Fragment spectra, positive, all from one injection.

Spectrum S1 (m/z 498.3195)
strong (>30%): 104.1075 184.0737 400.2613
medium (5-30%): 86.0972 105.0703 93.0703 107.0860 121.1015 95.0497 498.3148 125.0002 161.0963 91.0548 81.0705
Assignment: Likely formula C23H48NO8P ([M+H]+, ion C23H49NO8P+). RT 9.5 min.
Fragment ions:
  184.0737: C5H15NO4P+
  161.0963: C11H13O+
  125.0002: C2H6O4P+
  121.1015: C9H13+
  107.0860: C8H11+
  105.0703: C8H9+
  104.1075: C5H14NO+
  95.0497: C6H7O+
  93.0703: C7H9+
  91.0548: C7H7+
  86.0972: C5H12N+
  81.0705: C6H9+

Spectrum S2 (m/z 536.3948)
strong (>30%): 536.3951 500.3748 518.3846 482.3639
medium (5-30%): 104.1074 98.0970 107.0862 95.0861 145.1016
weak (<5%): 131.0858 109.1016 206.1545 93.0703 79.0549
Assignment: Likely formula C31H53NO6 ([M+H]+, ion C31H54NO6+). RT 9.6 min.
Fragment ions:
  536.3951: C31H54NO6+ (precursor)
  518.3846: C31H52NO5+ (loss of H2O)
  500.3748: C31H50NO4+ (loss of 2 H2O)
  482.3639: C31H48NO3+ (loss of 3 H2O)
  206.1545: C13H20NO+
  131.0858: C10H11+
  109.1016: C8H13+
  107.0862: C8H11+
  104.1074: C5H14NO+
  98.0970: C6H12N+
  95.0861: C7H11+
  93.0703: C7H9+
  79.0549: C6H7+

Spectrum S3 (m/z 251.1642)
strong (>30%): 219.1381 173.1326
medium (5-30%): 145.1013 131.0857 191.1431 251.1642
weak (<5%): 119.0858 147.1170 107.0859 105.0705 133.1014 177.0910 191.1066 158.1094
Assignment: Likely formula C15H22O3 ([M+H]+, ion C15H23O3+). RT 9.6 min.
Structure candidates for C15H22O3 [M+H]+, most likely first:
  C=C1C2CCC(C)(C)C1CCC(=O)C2C(=O)OC (0.06)
  3-(2-adamantyl)-2-(methoxymethyl)prop-2-enoic acid, COCC(=CC1C2CC3CC(C2)CC1C3)C(=O)O (0.04)
  none of these (0.90)
Fragment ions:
  251.1642: C15H23O3+ (precursor)
  219.1381: C14H19O2+ (loss of CH4O)
  191.1431: C13H19O+ (loss of C2H4O2)
  173.1326: C13H17+ (loss of C2H6O3)
  131.0857: C10H11+

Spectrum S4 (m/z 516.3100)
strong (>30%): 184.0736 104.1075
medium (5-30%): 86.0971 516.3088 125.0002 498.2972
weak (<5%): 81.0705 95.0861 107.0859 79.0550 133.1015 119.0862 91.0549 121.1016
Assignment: lysophosphatidylcholine; LPC 18:4; C26H46NO7P; [M+H]+. RT 9.6 min.
Fragment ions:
  516.3088: C26H47NO7P+ (precursor)
  184.0736: C5H15NO4P+
  125.0002: C2H6O4P+
  104.1075: C5H14NO+
  86.0971: C5H12N+

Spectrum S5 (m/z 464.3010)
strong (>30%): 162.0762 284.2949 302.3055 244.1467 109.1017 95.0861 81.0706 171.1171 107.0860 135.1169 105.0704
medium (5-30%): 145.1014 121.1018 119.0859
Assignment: Ion formula C26H42NO6+; adduct and structure open. RT 9.5 min.
Fragment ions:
  244.1467: C16H20O2+•
  171.1171: C13H15+
  162.0762: C6H12NO4+
  135.1169: C10H15+
  121.1018: C9H13+
  119.0859: C9H11+
  109.1017: C8H13+
  107.0860: C8H11+
  105.0704: C8H9+
  95.0861: C7H11+
  81.0706: C6H9+

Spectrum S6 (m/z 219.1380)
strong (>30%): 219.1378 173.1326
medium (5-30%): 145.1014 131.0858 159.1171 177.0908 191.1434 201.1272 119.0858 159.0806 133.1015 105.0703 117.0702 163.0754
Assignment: Ion formula C14H19O2+; adduct and structure open. RT 9.6 min.
Fragment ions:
  219.1378: C14H19O2+ (precursor)
  191.1434: C13H19O+ (loss of CO)
  177.0908: C11H13O2+ (loss of C3H6)
  173.1326: C13H17+ (loss of CH2O2)
  163.0754: C10H11O2+ (loss of C4H8)
  159.1171: C12H15+ (loss of C2H4O2)
  159.0806: C11H11O+ (loss of C3H8O)
  131.0858: C10H11+ (loss of C4H8O2)
  119.0858: C9H11+
  117.0702: C9H9+
  105.0703: C8H9+

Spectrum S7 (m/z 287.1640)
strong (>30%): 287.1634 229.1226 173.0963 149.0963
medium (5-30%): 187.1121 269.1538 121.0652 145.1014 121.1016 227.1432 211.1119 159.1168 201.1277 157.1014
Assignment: Unassigned. RT 9.5 min.

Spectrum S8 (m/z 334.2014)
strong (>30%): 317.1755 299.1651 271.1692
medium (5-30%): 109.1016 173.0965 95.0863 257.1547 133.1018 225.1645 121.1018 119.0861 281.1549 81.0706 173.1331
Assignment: Likely formula C19H24O4 ([M+NH4]+, ion C19H28NO4+). RT 9.5 min.
Fragment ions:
  317.1755: C19H25O4+ (loss of NH3)
  299.1651: C19H23O3+ (loss of H2O + NH3)
  281.1549: C19H21O2+ (loss of 2 H2O + NH3)
  257.1547: C17H21O2+ (loss of C2H7NO2)
  225.1645: C17H21+
  173.1331: C13H17+
  173.0965: C12H13O+
  121.1018: C9H13+
  119.0861: C9H11+
  109.1016: C8H13+
  95.0863: C7H11+
  81.0706: C6H9+

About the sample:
Source given for the study: environmental samples
Mass spectrometer: Q Exactive
Preparation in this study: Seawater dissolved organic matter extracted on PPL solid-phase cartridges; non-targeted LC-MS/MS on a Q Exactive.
Extract: PPL solid-phase extraction
Setting: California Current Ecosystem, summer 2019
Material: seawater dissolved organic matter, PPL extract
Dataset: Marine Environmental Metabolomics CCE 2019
Keywords: Metabolomics, Dissolved Organic Matter, DOM, Environmental Metabolomics, California Current Ecosystem
MassIVE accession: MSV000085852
